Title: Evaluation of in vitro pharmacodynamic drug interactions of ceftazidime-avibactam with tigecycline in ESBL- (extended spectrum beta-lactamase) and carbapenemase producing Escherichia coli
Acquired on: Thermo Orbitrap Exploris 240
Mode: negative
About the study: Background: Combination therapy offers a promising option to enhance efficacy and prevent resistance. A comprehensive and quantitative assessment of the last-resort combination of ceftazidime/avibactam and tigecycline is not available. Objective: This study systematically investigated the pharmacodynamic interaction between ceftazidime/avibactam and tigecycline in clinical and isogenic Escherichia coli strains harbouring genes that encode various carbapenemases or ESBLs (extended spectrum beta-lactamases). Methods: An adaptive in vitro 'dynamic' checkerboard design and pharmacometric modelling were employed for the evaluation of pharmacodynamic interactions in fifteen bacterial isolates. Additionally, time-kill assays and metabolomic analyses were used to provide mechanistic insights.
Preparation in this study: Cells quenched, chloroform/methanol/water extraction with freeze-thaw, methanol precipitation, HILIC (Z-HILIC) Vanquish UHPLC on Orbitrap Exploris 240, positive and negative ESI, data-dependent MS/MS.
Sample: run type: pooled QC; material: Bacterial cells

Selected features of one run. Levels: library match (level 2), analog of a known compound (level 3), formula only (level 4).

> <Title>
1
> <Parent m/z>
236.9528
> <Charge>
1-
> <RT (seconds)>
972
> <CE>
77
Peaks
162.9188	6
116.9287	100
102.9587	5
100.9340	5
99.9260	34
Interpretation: Unknown.

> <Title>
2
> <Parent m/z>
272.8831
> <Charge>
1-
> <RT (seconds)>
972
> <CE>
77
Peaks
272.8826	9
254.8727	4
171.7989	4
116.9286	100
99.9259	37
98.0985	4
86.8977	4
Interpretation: No annotation.

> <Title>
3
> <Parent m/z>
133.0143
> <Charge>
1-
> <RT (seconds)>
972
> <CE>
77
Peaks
133.0144	38 precursor
115.0038	100 C4H3O4-
89.0247	7 C3H5O3-
72.9931	15 C2HO3-
71.0139	65 C3H3O2-
43.0190	14 C2H3O-
41.0034	5 C2HO-
Interpretation: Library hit: Malic acid; C4H6O5; [M-H]-; O=C(O)CC(O)C(=O)O. Compound class: Organic acids and derivatives / Hydroxy acids and derivatives.

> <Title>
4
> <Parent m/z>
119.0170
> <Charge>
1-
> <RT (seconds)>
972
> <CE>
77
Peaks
119.0169	100 precursor
101.0066	10 C4H5OS-
93.8678	6
76.9702	60 CHO2S-
60.9753	12 CHOS-
59.9675	7
41.0298	6
Interpretation: Ion formula probably C4H7O2S-. Class: Sulfonyls.

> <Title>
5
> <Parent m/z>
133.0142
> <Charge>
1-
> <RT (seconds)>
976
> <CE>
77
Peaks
133.0143	43 precursor
115.0037	100 C4H3O4-
89.0244	8 C3H5O3-
72.9933	15 C2HO3-
71.0139	53 C3H3O2-
43.0189	12 C2H3O-
41.0033	3 C2HO-
Interpretation: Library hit: Malic acid; C4H6O5; [M-H]-; C(=O)(O)C(O)CC(=O)O. (Hydroxy acids and derivatives)

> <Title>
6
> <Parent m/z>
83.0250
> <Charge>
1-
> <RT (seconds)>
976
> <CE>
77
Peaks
83.0251	100 precursor
61.0852	3
41.0145	32
40.0194	4 C2H2N-
40.0069	5
Interpretation: C3H3N2O-; most likely C3H4N2O as [M-H]-. No structure assigned.
Possible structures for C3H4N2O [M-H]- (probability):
N-cyanoacetamide, CC(=O)NC#N (0.30)
something else (0.70)

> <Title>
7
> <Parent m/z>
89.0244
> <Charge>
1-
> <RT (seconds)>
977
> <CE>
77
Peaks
89.0245	100 precursor
74.0017	8
47.9718	9
43.0190	50 C2H3O-
41.0035	13 C2HO-
Interpretation: Composition C3H5O3-; not identified further.

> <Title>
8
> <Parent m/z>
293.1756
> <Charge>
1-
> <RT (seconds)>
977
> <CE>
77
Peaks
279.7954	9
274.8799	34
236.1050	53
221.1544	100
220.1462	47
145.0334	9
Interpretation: No confident match or formula.
